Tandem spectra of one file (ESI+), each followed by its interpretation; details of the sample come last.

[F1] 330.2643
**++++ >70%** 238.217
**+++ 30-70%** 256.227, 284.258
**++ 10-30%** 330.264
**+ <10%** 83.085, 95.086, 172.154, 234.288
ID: Peaks explained: 284.258 C17H34NO2+, 256.227 C15H30NO2+, 238.217 C15H28NO+, 95.086 C7H11+. C18H36NO4+; most likely C18H35NO4 as [M+H]+. No structure assigned. Likely class: Carboxylic acids and derivatives. (p = 0.75). Elutes at 5.0 min.
Possible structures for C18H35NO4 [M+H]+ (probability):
CCCCCCCCCCCCNC(CCCC(=O)O)C(=O)O, p=11%
not listed, p=89%

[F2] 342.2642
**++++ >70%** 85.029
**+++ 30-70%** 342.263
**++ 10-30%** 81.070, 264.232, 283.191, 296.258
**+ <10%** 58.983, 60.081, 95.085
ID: Level 3: CAR 12:1 | C19H35NO4 | [M+H]+. Double-bond position and branching are not determined. Elutes at 5.1 min.

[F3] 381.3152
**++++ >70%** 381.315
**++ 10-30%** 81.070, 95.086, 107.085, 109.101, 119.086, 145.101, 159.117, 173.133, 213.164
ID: Ion formula C27H41O+; adduct and structure open. Likely class: Steroids and steroid derivatives. (p = 1.00). Elutes at 5.1 min.

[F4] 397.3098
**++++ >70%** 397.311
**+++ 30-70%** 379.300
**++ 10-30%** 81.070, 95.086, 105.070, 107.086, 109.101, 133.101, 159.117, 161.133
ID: Peaks explained: 379.300 C27H39O+, 159.117 C12H15+, 109.101 C8H13+, 81.070 C6H9+. Ion formula C27H41O2+; adduct and structure open. (p = 1.00). Elutes at 5.1 min.

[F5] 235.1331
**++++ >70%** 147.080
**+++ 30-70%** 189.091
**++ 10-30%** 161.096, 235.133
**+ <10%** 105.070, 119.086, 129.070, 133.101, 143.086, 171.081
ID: Ion formula C14H19O3+; adduct and structure open. (p = 1.00). Elutes at 5.1 min.
Possible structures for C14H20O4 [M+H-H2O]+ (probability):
ethyl 7-(3-hydroxy-5-oxocyclopenten-1-yl)hept-5-enoate, CCOC(=O)CCCC=CCC1=CC(O)CC1=O, p=19%
not listed, p=81%

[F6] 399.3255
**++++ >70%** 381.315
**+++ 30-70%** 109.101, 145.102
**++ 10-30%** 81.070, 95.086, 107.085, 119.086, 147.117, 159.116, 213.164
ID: Ion formula C27H43O2+; adduct and structure open. Likely class: Steroids and steroid derivatives. (p = 1.00). Elutes at 5.1 min.

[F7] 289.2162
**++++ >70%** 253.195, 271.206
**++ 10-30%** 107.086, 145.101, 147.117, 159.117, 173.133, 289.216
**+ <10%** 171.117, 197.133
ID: Ion formula C19H29O2+; adduct and structure open. Likely class: Steroids and steroid derivatives. (p = 1.00). Elutes at 5.1 min.

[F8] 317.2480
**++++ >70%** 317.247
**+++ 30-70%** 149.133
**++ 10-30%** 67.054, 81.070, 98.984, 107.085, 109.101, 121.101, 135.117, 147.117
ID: Ion formula C21H33O2+; adduct and structure open. Likely class: Steroids and steroid derivatives. (p = 1.00). Elutes at 5.2 min.
Possible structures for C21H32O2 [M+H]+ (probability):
CC(=O)C1=CCC2C3CCC4CC(O)CCC4(C)C3CCC12C, p=23%
CC(=O)C1CC(=O)C2C3CCC4CCCCC4(C)C3CCC12C, p=3%
not listed, p=74%

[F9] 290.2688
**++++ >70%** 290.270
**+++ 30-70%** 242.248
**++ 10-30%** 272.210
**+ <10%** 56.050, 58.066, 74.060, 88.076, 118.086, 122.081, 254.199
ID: Peaks explained: 242.248 C15H32NO+, 122.081 C4H12NO3+, 88.076 C4H10NO+, 74.060 C3H8NO+, 58.066 C3H8N+, 56.050 C3H6N+. Ion formula C16H36NO3+; adduct and structure open. (p = 0.95). Elutes at 5.2 min.
Possible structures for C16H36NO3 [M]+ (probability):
dodecyl-hydroxy-bis(2-hydroxyethyl)azanium, CCCCCCCCCCCC[N+](O)(CCO)CCO, p=30%
CCCCCCCCCCCC[N+](CO)(CO)CCO (in silico), p=5%
not listed, p=65%

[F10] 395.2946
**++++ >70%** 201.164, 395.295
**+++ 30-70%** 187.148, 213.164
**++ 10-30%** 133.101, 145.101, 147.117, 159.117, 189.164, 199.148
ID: Peaks explained: 213.164 C16H21+, 201.164 C15H21+, 199.148 C15H19+, 187.148 C14H19+. Ion formula C27H39O2+; adduct and structure open. (p = 0.99). Elutes at 5.2 min.

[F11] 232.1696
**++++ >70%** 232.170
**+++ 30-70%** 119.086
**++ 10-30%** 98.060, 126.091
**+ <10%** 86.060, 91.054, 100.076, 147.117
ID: Ion formula C15H22NO+; adduct and structure open. Likely class: Benzene and substituted derivatives. (p = 1.00). Elutes at 5.2 min.

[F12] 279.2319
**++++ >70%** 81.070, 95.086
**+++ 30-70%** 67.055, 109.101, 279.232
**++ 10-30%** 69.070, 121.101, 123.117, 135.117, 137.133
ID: Ion formula C18H31O2+; adduct and structure open. Likely class: Fatty Acyls. (p = 1.00). Elutes at 5.2 min.

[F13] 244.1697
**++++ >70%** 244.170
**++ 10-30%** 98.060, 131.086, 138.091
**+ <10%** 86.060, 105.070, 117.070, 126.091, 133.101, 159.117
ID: Main product ions: 138.091 C8H12NO+, 98.060 C5H8NO+. Best ion formula, uncertain: C16H22NO+. (p = 0.88). Elutes at 5.3 min.

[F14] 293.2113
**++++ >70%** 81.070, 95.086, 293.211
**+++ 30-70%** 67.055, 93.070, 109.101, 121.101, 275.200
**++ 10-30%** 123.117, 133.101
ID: Peaks explained: 95.086 C7H11+, 81.070 C6H9+. Ion formula C18H29O3+; adduct and structure open. Likely class: Fatty Acyls. (p = 1.00). Elutes at 5.3 min.

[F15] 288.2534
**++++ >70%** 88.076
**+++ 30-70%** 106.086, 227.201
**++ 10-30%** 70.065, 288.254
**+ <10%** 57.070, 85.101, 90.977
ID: C16H33NO3, seen as [M+H]+. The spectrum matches Lauryl diethanolamide, CCCCCCCCCCCC(=O)N(CCO)CCO (MSI level 2). Chain isomers are possible. Compound class: Fatty Acyls. Elutes at 5.3 min.

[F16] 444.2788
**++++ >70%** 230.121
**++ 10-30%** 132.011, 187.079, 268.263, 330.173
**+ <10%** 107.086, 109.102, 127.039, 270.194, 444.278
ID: Unassigned. Elutes at 5.3 min.

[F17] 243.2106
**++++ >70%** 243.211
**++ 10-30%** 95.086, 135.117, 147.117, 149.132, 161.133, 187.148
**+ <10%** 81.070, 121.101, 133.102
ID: Fragments: 147.117 C11H15+, 95.086 C7H11+. Ion formula C18H27+; adduct and structure open. (p = 1.00). Elutes at 5.4 min.

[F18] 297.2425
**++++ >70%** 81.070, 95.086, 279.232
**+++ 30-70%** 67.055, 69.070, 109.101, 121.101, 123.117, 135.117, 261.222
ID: Ion formula C18H33O3+; adduct and structure open. (p = 1.00). Elutes at 5.4 min.

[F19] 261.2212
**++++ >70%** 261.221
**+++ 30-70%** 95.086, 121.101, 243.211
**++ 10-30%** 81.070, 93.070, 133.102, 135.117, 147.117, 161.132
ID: Ion formula C18H29O+; adduct and structure open. (p = 1.00). Elutes at 5.4 min.

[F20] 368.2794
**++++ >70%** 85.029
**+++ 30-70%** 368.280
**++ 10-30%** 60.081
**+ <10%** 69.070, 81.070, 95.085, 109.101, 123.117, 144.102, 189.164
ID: Ion formula C21H38NO4+; adduct and structure open. (p = 1.00). Elutes at 5.4 min.

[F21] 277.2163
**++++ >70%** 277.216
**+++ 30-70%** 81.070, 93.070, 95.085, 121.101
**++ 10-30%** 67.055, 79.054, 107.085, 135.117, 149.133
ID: Ion formula C18H29O2+; adduct and structure open. (p = 1.00). Elutes at 5.4 min.

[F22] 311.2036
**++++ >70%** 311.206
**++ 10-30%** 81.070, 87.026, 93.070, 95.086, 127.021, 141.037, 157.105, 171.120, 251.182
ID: No annotation. Elutes at 5.4 min.

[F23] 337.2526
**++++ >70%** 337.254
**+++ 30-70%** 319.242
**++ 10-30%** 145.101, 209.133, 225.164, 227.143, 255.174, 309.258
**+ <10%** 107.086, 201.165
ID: Ion formula C24H33O+; adduct and structure open. (p = 0.90). Elutes at 5.4 min.

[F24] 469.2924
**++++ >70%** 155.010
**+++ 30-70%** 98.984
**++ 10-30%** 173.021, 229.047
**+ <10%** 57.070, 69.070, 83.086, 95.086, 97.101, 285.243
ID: Lipid LPG O-16:1 (C22H45O8P, [M+H]+); chains and positions are not fixed. (p = 0.92). Elutes at 5.5 min.

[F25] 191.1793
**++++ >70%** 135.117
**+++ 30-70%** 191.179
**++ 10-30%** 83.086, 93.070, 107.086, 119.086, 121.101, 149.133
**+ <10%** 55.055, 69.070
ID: Ion formula C14H23+; adduct and structure open. (p = 1.00). Elutes at 5.5 min.

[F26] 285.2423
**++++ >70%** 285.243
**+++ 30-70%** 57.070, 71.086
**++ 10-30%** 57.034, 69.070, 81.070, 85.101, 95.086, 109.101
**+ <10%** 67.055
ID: Ion formula C17H33O3+; adduct and structure open. Likely class: Glycerolipids. (p = 1.00). Elutes at 5.5 min.

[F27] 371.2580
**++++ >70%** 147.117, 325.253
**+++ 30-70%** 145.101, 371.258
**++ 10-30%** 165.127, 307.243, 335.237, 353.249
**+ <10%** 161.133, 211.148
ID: Ion formula C24H35O3+; adduct and structure open. (p = 1.00). Elutes at 5.5 min.

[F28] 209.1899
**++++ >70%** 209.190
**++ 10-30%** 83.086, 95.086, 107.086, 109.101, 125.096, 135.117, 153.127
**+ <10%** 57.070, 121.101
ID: Assigned ions: 153.127 C10H17O+, 125.096 C8H13O+, 95.086 C7H11+. Ion formula C14H25O+; adduct and structure open. (p = 1.00). Elutes at 5.5 min.

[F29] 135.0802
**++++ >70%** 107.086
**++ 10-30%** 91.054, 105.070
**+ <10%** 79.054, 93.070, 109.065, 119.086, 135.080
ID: Fragment formulas: 109.065 C7H9O+, 107.086 C8H11+, 105.070 C8H9+, 93.070 C7H9+, 91.054 C7H7+, 79.054 C6H7+. Ion formula C9H11O+; adduct and structure open. Likely class: Benzene and substituted derivatives. (p = 1.00). Elutes at 5.6 min.

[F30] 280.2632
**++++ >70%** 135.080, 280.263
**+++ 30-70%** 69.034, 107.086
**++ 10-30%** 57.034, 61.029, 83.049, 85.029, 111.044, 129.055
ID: Ion formula C18H34NO+; adduct and structure open. (p = 0.92). Elutes at 5.6 min.

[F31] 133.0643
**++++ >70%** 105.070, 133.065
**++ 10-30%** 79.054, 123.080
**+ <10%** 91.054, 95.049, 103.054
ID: Main product ions: 105.070 C8H9+, 103.054 C8H7+, 91.054 C7H7+, 79.054 C6H7+. Ion formula C9H9O+; adduct and structure open. Likely class: Benzene and substituted derivatives. (p = 1.00). Elutes at 5.6 min.

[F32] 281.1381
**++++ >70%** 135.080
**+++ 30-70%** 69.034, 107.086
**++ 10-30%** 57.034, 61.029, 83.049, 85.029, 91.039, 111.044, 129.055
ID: Main product ions: 135.080 C9H11O+, 107.086 C8H11+, 85.029 C4H5O2+, 83.049 C5H7O+, 69.034 C4H5O+, 57.034 C3H5O+. Ion formula C15H21O5+; adduct and structure open. (p = 1.00). Elutes at 5.6 min.
Possible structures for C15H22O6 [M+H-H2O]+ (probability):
Cc1ccc(C2OC(CO)C(O)C(C(O)CO)O2)cc1C, p=27%
Cc1ccc(C2OCC(O)C(C(O)C(O)CO)O2)cc1C, p=9%
Cc1ccc(C2OCC(O)C(C(O)C(O)CO)O2)c(C)c1, p=7%
not listed, p=57%

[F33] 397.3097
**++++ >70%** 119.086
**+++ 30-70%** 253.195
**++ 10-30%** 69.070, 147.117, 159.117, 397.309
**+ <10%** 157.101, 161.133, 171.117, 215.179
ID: Ion formula C27H41O2+; adduct and structure open. (p = 1.00). Elutes at 5.6 min.

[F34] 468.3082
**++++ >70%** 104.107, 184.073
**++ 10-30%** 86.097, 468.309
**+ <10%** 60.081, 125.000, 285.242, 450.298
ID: Level 3: LPC 14:0 | C22H46NO7P | [M+H]+. The spectrum gives chain length, not branching or attachment site. Elutes at 5.7 min.

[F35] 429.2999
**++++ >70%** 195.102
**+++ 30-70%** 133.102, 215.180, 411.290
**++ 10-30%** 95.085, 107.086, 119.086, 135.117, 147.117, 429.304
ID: Ion formula C27H41O4+; adduct and structure open. (p = 0.99). Elutes at 5.7 min.

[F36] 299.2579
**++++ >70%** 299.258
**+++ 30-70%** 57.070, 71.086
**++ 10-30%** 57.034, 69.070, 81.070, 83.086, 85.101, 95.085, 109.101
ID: Ion formula C18H35O3+; adduct and structure open. (p = 1.00). Elutes at 5.7 min.

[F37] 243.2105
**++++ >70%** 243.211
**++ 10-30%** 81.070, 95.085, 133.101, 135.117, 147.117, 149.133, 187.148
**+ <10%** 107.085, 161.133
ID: Assigned ions: 147.117 C11H15+, 135.117 C10H15+, 95.085 C7H11+. Ion formula C18H27+; adduct and structure open. (p = 1.00). Elutes at 5.8 min.

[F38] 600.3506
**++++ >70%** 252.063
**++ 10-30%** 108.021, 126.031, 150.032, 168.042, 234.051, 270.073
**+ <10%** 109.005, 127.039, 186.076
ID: Unassigned. Elutes at 5.8 min.

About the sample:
Source given for the study: environmental samples
Acquired on: Q Exactive
Preparation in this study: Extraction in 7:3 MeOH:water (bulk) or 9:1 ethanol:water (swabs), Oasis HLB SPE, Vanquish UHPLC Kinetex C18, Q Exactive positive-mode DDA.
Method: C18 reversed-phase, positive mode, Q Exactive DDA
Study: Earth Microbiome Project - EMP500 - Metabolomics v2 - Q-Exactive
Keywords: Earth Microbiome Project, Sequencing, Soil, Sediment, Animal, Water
